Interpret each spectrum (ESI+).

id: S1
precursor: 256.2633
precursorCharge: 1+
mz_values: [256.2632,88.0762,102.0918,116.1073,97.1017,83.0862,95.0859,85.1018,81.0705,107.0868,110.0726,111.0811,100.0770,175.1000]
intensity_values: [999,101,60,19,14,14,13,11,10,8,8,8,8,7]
assignment: ["C16H34NO+ (precursor)","C4H10NO+","C5H12NO+","C6H14NO+","C7H13+","C6H11+","C7H11+","C6H13+","C6H9+","C8H11+",null,"C7H11O+",null,null]
Result: The ion is C16H34NO+. Likely class: Fatty Acyls. Estimated probability 1.00. Retention 341 s.

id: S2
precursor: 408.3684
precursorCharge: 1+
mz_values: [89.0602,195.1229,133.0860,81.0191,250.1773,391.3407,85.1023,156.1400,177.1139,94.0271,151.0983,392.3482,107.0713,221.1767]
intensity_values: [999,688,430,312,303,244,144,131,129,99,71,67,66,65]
assignment: [null,"C8H19O5+",null,"CH5O4+",null,null,"C6H13+",null,null,null,null,null,"C4H11O3+",null]
Result: C22H50NO5+; most likely C22H46O5 as [M+NH4]+. No structure assigned. Likely class: Organooxygen compounds. Estimated probability 0.94. Retention 348 s.
Candidates for C22H46O5 [M+NH4]+, with the chance of each: 2-[2-[2-(2-tetradecoxyethoxy)ethoxy]ethoxy]ethanol, CCCCCCCCCCCCCCOCCOCCOCCOCCO (0.49) | CCCCCCCCCCC(C)CCOCCOCCOCCOCCO (in silico) (0.03) | something else (0.48)

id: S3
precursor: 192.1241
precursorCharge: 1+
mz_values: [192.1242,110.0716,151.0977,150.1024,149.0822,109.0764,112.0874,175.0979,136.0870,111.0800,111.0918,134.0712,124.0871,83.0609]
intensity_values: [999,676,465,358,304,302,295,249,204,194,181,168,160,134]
assignment: ["C9H14N5+ (precursor)","C5H8N3+","C7H11N4+","C8H12N3+","C7H9N4+","C6H9N2+","C5H10N3+","C9H11N4+","C7H10N3+",null,"C6H11N2+","C7H8N3+","C6H10N3+","C4H7N2+"]
Result: The ion is C9H14N5+. Estimated probability 0.96. Retention 377 s.

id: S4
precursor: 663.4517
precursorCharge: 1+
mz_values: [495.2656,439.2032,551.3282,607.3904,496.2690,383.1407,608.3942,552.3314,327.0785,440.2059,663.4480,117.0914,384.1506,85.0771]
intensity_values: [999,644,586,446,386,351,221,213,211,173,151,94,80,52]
assignment: ["C30H40O4P+","C26H32O4P+","C34H48O4P+","C38H56O4P+",null,"C22H24O4P+",null,null,"C18H16O4P+",null,null,null,null,null]
Result: [M+H]+, C42H63O4P, CC(C)(C)c1cc(C(C)(C)C)ccc1OP(=O)(Oc1ccc(C(C)(C)C)cc1C(C)(C)C)Oc1ccc(C(C)(C)C)cc1C(C)(C)C, Tris(2,4-di-tert-butylphenyl)phosphate [level 2]. Class: Organic phosphoric acids and derivatives. Retention 363 s.

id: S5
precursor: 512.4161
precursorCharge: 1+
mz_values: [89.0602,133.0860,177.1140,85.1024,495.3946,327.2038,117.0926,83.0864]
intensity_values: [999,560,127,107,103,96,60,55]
assignment: ["C4H9O2+","C6H13O3+",null,"C6H13+",null,"C14H31O8+",null,"C6H11+"]
Result: The ion is C26H58NO8+. This ion alone may not settle the call. Estimated probability 0.94. Retention 333 s.

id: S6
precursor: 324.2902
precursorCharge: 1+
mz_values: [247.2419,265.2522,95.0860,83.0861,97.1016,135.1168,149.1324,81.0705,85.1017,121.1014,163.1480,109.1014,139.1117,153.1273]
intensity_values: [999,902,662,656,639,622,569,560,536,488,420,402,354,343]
assignment: ["C18H31+","C18H33O+","C7H11+","C6H11+","C7H13+","C10H15+","C11H17+","C6H9+","C6H13+","C9H13+","C12H19+","C8H13+","C9H15O+","C10H17O+"]
Result: The ion is C20H38NO2+. Estimated probability 0.98. Retention 329 s.

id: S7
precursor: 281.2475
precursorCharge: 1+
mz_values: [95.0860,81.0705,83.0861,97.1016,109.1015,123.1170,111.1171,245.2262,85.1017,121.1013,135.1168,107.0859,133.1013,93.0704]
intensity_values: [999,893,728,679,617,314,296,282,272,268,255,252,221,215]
assignment: ["C7H11+","C6H9+","C6H11+","C7H13+","C8H13+","C9H15+","C8H15+","C18H29+","C6H13+","C9H13+","C10H15+","C8H11+","C10H13+","C7H9+"]
Result: The ion is C18H33O2+. Likely class: Fatty Acyls. Estimated probability 1.00. Retention 333 s.

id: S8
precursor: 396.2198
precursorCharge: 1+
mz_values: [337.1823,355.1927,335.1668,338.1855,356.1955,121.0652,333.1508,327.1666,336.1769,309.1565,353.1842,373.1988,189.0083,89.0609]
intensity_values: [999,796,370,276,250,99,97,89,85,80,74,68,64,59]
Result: Not annotated. Retention 330 s.

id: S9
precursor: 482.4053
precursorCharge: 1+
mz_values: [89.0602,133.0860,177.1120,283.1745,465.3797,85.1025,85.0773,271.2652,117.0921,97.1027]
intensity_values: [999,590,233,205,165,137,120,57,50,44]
assignment: [null,null,null,null,"C25H53O7+","C6H13+",null,null,"C6H13O2+",null]
Result: C25H56NO7+; most likely C25H52O7 as [M+NH4]+. No structure assigned. Likely class: Organooxygen compounds. Estimated probability 0.98. Retention 341 s.
Candidates for C25H52O7 [M+NH4]+, with the chance of each: CCCCCCCCCCCCCOCCOCCOCCOCCOCCOCCO (0.30) | CC(C)CCCCCCCCCCOCCOCCOCCOCCOCCOCCO (0.12) | something else (0.58)

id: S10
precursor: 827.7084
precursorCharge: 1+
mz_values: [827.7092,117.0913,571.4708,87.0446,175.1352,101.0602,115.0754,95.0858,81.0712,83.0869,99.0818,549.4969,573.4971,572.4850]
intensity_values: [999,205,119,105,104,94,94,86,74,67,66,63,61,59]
assignment: ["C51H96NaO6+ (precursor)","C6H13O2+","C35H64NaO4+","C4H7O2+",null,"C5H9O2+","C6H11O2+","C7H11+",null,null,"C6H11O+",null,null,null]
Result: Best ion formula, uncertain: C51H96NaO6+. Retention 363 s.

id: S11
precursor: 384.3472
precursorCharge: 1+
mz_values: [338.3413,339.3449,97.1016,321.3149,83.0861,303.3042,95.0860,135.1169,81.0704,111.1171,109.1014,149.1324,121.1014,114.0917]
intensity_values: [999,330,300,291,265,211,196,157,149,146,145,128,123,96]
assignment: ["C22H44NO+",null,"C7H13+","C22H41O+","C6H11+","C22H39+","C7H11+","C10H15+","C6H9+","C8H15+","C8H13+","C11H17+","C9H13+","C6H12NO+"]
Result: C23H46NO3+; most likely C23H45NO3 as [M+H]+. No structure assigned. Estimated probability 0.96. Retention 352 s.
Candidates for C23H45NO3 [M+H]+, with the chance of each: 23-amino-23-oxotricosanoic acid, NC(=O)CCCCCCCCCCCCCCCCCCCCCC(=O)O (0.09) | 2-amino-8-oxotricosanoic acid, CCCCCCCCCCCCCCCC(=O)CCCCCC(N)C(=O)O (0.05) | something else (0.86)

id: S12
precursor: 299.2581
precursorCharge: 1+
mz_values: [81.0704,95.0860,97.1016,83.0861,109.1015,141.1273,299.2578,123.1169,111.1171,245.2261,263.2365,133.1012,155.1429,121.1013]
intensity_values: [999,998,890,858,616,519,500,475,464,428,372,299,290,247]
assignment: ["C6H9+","C7H11+","C7H13+","C6H11+","C8H13+","C9H17O+","C18H35O3+ (precursor)","C9H15+","C8H15+","C18H29+","C18H31O+","C10H13+","C10H19O+","C9H13+"]
Result: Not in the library, but it fragments like FA 18:2 offset by +18.0106 = +H2O. Ion formula C18H35O3+. Likely change: water added: a hydrated form, or a less dehydrated ion of the same compound. The scaffold is a hypothesis. Retention 332 s.

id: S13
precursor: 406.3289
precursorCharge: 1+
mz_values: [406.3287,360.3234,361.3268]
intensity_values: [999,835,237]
assignment: ["C23H45NNaO3+ (precursor)","C22H43NNaO+",null]
Result: C23H45NNaO3+; most likely C23H45NO3 as [M+Na]+. No structure assigned. This ion alone may not settle the call. Estimated probability 0.92. Retention 351 s.

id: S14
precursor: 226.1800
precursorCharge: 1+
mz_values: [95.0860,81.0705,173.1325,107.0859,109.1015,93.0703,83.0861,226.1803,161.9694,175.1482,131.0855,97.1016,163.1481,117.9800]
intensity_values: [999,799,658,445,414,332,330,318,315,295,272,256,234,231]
assignment: ["C7H11+","C6H9+","C13H17+","C8H11+","C8H13+","C7H9+","C6H11+","C13H24NO2+ (precursor)",null,null,"C10H11+","C7H13+","C12H19+",null]
Result: The ion is C13H24NO2+. Estimated probability 1.00. Retention 348 s.

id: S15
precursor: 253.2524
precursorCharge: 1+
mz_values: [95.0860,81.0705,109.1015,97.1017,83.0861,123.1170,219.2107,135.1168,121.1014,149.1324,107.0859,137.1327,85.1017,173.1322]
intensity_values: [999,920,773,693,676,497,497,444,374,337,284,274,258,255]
assignment: ["C7H11+","C6H9+","C8H13+","C7H13+","C6H11+","C9H15+","C16H27+","C10H15+","C9H13+",null,"C8H11+","C10H17+","C6H13+",null]
Result: The ion is C17H33O+. Estimated probability 1.00. Retention 331 s.

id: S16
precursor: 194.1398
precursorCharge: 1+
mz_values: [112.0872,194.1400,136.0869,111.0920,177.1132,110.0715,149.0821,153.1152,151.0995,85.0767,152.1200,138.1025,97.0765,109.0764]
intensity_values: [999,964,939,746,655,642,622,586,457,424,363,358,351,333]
assignment: ["C5H10N3+","C9H16N5+ (precursor)","C7H10N3+","C6H11N2+",null,"C5H8N3+","C7H9N4+",null,null,"C4H9N2+",null,"C7H12N3+","C5H9N2+","C6H9N2+"]
Result: The ion is C9H16N5+. Estimated probability 0.99. Retention 383 s.

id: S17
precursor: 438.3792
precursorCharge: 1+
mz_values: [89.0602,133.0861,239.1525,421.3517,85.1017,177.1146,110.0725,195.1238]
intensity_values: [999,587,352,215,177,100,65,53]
assignment: [null,null,null,"C23H49O6+","C6H13+",null,null,"C8H19O5+"]
Result: C23H52NO6+; most likely C23H48O6 as [M+NH4]+. No structure assigned. Likely class: Organooxygen compounds. Estimated probability 0.98. Retention 341 s.
Candidates for C23H48O6 [M+NH4]+, with the chance of each: 2-[2-[2-[2-(2-tridecoxyethoxy)ethoxy]ethoxy]ethoxy]ethanol, CCCCCCCCCCCCCOCCOCCOCCOCCOCCO (0.30) | something else (0.70)

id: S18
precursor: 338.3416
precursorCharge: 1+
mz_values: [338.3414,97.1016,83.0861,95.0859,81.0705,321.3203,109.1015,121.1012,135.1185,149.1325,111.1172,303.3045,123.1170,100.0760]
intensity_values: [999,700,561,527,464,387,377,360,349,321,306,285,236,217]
assignment: ["C22H44NO+ (precursor)","C7H13+","C6H11+","C7H11+","C6H9+",null,"C8H13+","C9H13+",null,"C11H17+","C8H15+","C22H39+","C9H15+","C5H10NO+"]
Result: The ion is C22H44NO+. Likely class: Fatty Acyls. Estimated probability 1.00. Retention 342 s.

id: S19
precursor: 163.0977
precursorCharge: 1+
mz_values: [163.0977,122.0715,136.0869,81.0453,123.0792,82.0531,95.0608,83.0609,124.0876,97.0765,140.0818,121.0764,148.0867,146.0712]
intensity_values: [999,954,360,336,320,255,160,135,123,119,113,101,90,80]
assignment: ["C8H11N4+ (precursor)","C6H8N3+","C7H10N3+","C4H5N2+","C6H9N3+•",null,"C5H7N2+","C4H7N2+","C6H10N3+","C5H9N2+",null,"C7H9N2+",null,"C8H8N3+"]
Result: The ion is C8H11N4+. Estimated probability 1.00. Retention 381 s.

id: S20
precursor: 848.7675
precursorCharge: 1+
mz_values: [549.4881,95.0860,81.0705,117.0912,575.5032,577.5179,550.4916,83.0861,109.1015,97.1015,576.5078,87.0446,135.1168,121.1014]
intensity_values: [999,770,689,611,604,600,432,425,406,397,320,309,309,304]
assignment: ["C35H65O4+","C7H11+","C6H9+","C6H13O2+","C37H67O4+",null,null,"C6H11+","C8H13+","C7H13+",null,"C4H7O2+","C10H15+","C9H13+"]
Result: triacylglycerol; TG 50:2; C53H98O6; [M+NH4]+. Only the total of carbons and double bonds is known. Retention 352 s.

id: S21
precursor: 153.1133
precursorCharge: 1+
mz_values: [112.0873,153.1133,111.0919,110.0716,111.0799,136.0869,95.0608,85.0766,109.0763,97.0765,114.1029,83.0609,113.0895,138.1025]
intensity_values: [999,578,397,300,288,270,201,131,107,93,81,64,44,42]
assignment: ["C5H10N3+","C7H13N4+ (precursor)","C6H11N2+","C5H8N3+",null,"C7H10N3+","C5H7N2+","C4H9N2+","C6H9N2+","C5H9N2+","C5H12N3+","C4H7N2+",null,null]
Result: The ion is C7H13N4+. Estimated probability 1.00. Retention 359 s.

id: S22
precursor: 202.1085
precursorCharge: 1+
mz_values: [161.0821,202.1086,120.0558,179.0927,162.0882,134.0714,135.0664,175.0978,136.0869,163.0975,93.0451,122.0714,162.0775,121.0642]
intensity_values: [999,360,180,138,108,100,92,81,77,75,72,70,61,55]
assignment: ["C8H9N4+","C10H12N5+ (precursor)","C6H6N3+",null,null,"C7H8N3+","C6H7N4+","C9H11N4+","C7H10N3+","C8H11N4+","C5H5N2+","C6H8N3+","C7H8N5+",null]
Result: The ion is C10H12N5+. Estimated probability 0.99. Retention 358 s.

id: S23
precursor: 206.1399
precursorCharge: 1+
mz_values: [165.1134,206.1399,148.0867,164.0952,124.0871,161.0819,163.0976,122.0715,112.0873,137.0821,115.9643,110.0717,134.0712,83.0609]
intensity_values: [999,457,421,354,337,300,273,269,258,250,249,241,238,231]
assignment: ["C8H13N4+","C10H16N5+ (precursor)","C8H10N3+",null,"C6H10N3+","C8H9N4+","C8H11N4+","C6H8N3+","C5H10N3+","C6H9N4+",null,"C5H8N3+","C7H8N3+","C4H7N2+"]
Result: The ion is C10H16N5+. This ion alone may not settle the call. Estimated probability 0.97. Retention 350 s.

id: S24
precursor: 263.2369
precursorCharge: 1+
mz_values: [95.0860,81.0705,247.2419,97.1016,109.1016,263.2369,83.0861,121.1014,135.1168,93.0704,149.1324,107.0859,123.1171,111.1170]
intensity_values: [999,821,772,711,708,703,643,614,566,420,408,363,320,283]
assignment: ["C7H11+","C6H9+",null,"C7H13+","C8H13+","C18H31O+ (precursor)","C6H11+","C9H13+","C10H15+","C7H9+","C11H17+","C8H11+","C9H15+","C8H15+"]
Result: The ion is C18H31O+. Estimated probability 1.00. Retention 338 s.

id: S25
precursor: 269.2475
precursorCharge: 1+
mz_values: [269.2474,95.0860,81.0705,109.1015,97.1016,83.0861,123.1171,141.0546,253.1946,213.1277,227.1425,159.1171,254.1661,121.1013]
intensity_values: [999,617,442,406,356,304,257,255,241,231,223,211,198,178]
assignment: ["C17H33O2+ (precursor)","C7H11+","C6H9+","C8H13+","C7H13+","C6H11+","C9H15+",null,null,null,null,null,null,"C9H13+"]
Result: The ion is C17H33O2+. Estimated probability 0.99. Retention 333 s.

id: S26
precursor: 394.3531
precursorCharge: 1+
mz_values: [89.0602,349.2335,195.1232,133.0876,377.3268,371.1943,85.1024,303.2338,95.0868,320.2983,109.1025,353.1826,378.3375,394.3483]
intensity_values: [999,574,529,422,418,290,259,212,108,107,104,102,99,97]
assignment: [null,null,"C8H19O5+",null,"C21H45O5+",null,"C6H13+",null,"C7H11+",null,"C8H13+",null,null,null]
Result: C21H48NO5+; most likely C21H44O5 as [M+NH4]+. No structure assigned. Likely class: Organooxygen compounds. Estimated probability 0.93. Retention 343 s.
Candidates for C21H44O5 [M+NH4]+, with the chance of each: 2-[2-[2-(2-tridecoxyethoxy)ethoxy]ethoxy]ethanol, CCCCCCCCCCCCCOCCOCCOCCOCCO (0.21) | something else (0.79)

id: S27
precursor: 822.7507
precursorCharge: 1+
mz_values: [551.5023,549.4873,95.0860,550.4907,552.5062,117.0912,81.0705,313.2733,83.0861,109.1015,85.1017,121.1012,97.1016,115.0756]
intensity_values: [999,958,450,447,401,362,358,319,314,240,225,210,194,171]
assignment: [null,"C35H65O4+","C7H11+",null,null,"C6H13O2+","C6H9+","C19H37O3+","C6H11+","C8H13+","C6H13+","C9H13+","C7H13+","C6H11O2+"]
Result: triacylglycerol; TG 48:1; C51H96O6; [M+NH4]+. Sum composition; the individual chains are not resolved. Retention 382 s.

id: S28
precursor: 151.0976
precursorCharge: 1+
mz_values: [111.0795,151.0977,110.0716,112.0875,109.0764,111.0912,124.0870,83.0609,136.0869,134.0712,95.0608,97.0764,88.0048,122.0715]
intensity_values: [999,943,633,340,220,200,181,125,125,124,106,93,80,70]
assignment: [null,"C7H11N4+ (precursor)","C5H8N3+","C5H10N3+","C6H9N2+","C6H11N2+","C6H10N3+","C4H7N2+",null,"C7H8N3+","C5H7N2+","C5H9N2+",null,"C6H8N3+"]
Result: The ion is C7H11N4+. Estimated probability 0.99. Retention 385 s.

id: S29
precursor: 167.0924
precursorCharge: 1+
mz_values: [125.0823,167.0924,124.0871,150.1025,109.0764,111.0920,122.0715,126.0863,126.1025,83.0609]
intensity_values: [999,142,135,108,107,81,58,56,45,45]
assignment: ["C5H9N4+","C7H11N4O+ (precursor)","C6H10N3+",null,"C6H9N2+","C6H11N2+","C6H8N3+",null,null,"C4H7N2+"]
Result: C7H11N4O+; most likely C7H10N4O as [M+H]+. No structure assigned. Likely class: Organonitrogen compounds. Estimated probability 0.94. Retention 352 s.
Candidates for C7H10N4O [M+H]+, with the chance of each: CC(=O)Nc1nc(C)nc(C)n1 (in silico) (0.06) | CC(=O)Nc1nnc(C)c(C)n1 (in silico) (0.05) | N-[6-(methylamino)pyrimidin-4-yl]acetamide, CNc1cc(NC(C)=O)ncn1 (0.04) | something else (0.85)

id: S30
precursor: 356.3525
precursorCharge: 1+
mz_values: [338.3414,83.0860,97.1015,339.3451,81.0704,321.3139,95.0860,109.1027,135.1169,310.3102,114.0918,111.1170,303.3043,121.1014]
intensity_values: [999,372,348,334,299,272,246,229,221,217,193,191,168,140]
assignment: ["C22H44NO+","C6H11+","C7H13+",null,"C6H9+",null,"C7H11+",null,"C10H15+","C20H40NO+","C6H12NO+","C8H15+","C22H39+","C9H13+"]
Result: C22H46NO2+; most likely C22H45NO2 as [M+H]+. No structure assigned. Likely class: Fatty Acyls. Estimated probability 0.89. Retention 342 s.

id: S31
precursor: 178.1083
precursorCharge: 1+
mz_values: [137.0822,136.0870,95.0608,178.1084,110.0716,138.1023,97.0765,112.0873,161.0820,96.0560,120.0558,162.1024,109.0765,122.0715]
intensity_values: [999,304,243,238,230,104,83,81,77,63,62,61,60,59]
assignment: ["C6H9N4+","C7H10N3+","C5H7N2+","C8H12N5+ (precursor)","C5H8N3+","C7H12N3+","C5H9N2+","C5H10N3+","C8H9N4+","C4H6N3+","C6H6N3+",null,"C6H9N2+","C6H8N3+"]
Result: The ion is C8H12N5+. Estimated probability 1.00. Retention 356 s.

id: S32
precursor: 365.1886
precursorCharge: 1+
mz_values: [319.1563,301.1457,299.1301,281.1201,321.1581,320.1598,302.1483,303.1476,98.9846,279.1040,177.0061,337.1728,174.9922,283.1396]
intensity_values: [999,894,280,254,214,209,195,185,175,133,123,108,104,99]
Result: Not annotated. Retention 340 s.

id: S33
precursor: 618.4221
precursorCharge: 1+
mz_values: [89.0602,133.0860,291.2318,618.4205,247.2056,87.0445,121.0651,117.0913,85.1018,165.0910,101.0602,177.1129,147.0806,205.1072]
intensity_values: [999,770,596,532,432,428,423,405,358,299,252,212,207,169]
assignment: ["C4H9O2+","C6H13O3+","C19H31O2+","C32H60NO10+ (precursor)","C17H27O+","C4H7O2+","C8H9O+","C6H13O2+","C6H13+","C10H13O2+","C5H9O2+","C8H17O4+","C10H11O+","C9H17O5+"]
Result: C32H60NO10+; most likely C32H56O10 as [M+NH4]+. No structure assigned. Estimated probability 0.95. Retention 335 s.
Candidates for C32H56O10 [M+NH4]+, with the chance of each: CCCCCCCCCc1ccc(OCCOCCOCCOCCOCCOCCOCCOCCC(=O)O)cc1 (0.30) | CCCCCCCCCc1ccc(OCCOCCOCCOCCOCCOCCOCCOCC(=O)OC)cc1 (0.03) | something else (0.67)

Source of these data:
Sample origin: Homo sapiens
MS platform: Q Exactive
Study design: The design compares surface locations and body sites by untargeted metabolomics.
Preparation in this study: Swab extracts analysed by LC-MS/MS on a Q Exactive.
Material: skin swab
Study: MS Human habitat Group 3
